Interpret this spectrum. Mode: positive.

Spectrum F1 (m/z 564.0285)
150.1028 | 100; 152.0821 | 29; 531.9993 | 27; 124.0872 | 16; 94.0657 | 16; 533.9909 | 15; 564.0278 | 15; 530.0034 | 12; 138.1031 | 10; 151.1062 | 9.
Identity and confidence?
Best formula C20H15BrFN7O7 as [M+H]+; not identified further. Elutes at 368 s.
Peaks: 530.0034: C19H13BrN7O7+ (CH3F lost); 531.9993: C19H12BrFN7O6+ (CH4O lost); 533.9909: C19H12BrFN6O7+•; 564.0278: C20H16BrFN7O7+ precursor

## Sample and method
Organism or sample type: Aplysina (sponge)
Preparation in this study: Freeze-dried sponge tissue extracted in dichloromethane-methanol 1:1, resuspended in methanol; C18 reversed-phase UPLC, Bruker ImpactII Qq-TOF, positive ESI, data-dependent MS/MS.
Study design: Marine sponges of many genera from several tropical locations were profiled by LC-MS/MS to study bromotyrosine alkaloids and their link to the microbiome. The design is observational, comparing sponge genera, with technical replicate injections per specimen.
Material: frozen sponge tissue
Extract: dichloromethane-methanol (1:1)
Method: C18 reversed phase, positive ESI, Bruker ImpactII Qq-TOF
Data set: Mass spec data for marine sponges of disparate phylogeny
